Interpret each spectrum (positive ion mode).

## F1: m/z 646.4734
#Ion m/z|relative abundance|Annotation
81.0706|171|C6H9+
85.1020|204|C6H13+
87.0448|107|C4H7O2+
89.0603|999|C4H9O2+
93.0705|130|C7H9+
95.0497|106|C6H7O+
109.0653|130|C7H9O+
119.0859|108|C9H11+
121.1016|105|C9H13+
133.0864|579|C6H13O3+
145.1012|156|C11H13+
147.1175|116|C11H15+
177.1127|145|C8H17O4+
184.0742|275|C9H12O4+•
What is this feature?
C31H68NO12+; most likely C31H64O12 as [M+NH4]+. No structure assigned. Likely class: Organooxygen compounds. (p = 0.92). Elutes at 10.0 min.
Ranked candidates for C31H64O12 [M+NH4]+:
- 0.27 CCCCCCCCCOCCOCCOCCOCCOCCOCCOCCOCCOCCOCCOCCO
- 0.73 other

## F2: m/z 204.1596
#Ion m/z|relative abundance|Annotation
82.0658|320|C5H8N+
83.0498|276|C5H7O+
98.0970|716|C6H12N+
112.0760|232|C6H10NO+ loss of C4H12O2
126.0553|177|
126.0917|184|C7H12NO+ loss of C3H10O2
130.0865|312|C6H12NO2+ loss of C4H10O
136.1123|353|C9H14N+ loss of CH8O3
138.0551|210|
154.1228|366|C9H16NO+ loss of CH6O2
168.1385|768|C10H18NO+ loss of 2 H2O
186.0654|233|
186.1490|968|C10H20NO2+ loss of H2O
204.1598|999|C10H22NO3+ precursor
Annotation?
C10H22NO3+; most likely C10H21NO3 as [M+H]+. No structure assigned. (p = 0.83). Elutes at 1.9 min.

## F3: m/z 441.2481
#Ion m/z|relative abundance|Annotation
83.0498|24|
111.0444|35|
153.0548|66|C8H9O3+
181.0497|123|C9H9O4+
181.1223|22|
191.1070|90|C12H15O2+
209.1174|601|C12H17O3+
219.1014|54|
237.1123|999|C13H17O4+
265.1801|35|
286.2455|26|
293.1748|274|C17H25O4+
367.1758|61|C19H27O7+ loss of C4H10O
423.2398|88|C23H35O7+ loss of H2O
Annotation?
Tentative composition C23H37O8+. (p = 0.80). Elutes at 9.6 min.

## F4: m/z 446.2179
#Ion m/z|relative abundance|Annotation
93.0705|197|C7H9+
140.0707|545|C7H10NO2+
152.1071|875|C9H14NO+
175.0755|999|C11H11O2+
178.1228|205|C11H16NO+
180.1021|327|C10H14NO2+
201.0546|310|C12H9O3+
206.1177|365|C12H16NO2+
219.0655|189|C12H11O4+
227.0705|363|C14H11O3+
378.1702|670|C23H24NO4+ loss of CH8O3
396.1809|257|C23H26NO5+ loss of CH6O2
428.2071|384|C24H30NO6+ loss of H2O
446.2219|236|C24H32NO7+ precursor
Which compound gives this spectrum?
Ion formula C24H32NO7+; adduct and structure open. (p = 0.98). Elutes at 8.0 min.

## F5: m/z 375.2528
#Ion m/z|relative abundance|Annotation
99.0809|13|C6H11O+
127.1120|109|C8H15O+
137.0961|14|C9H13O+
155.1069|18|C9H15O2+
191.1067|153|C12H15O2+
193.1226|13|C12H17O2+
205.1224|64|C13H17O2+
219.1378|22|
220.1460|184|C14H20O2+•
221.1536|28|C14H21O2+
277.1803|35|C17H25O3+ loss of C6H10O
289.1801|84|C18H25O3+ loss of C5H10O
357.2433|20|C23H33O3+ loss of H2O
375.2535|999|C23H35O4+ precursor
Annotation?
Ion formula C23H35O4+; adduct and structure open. (p = 1.00). Elutes at 10.1 min.

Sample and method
Source given for the study: environmental samples
Acquired on: Q Exactive
Preparation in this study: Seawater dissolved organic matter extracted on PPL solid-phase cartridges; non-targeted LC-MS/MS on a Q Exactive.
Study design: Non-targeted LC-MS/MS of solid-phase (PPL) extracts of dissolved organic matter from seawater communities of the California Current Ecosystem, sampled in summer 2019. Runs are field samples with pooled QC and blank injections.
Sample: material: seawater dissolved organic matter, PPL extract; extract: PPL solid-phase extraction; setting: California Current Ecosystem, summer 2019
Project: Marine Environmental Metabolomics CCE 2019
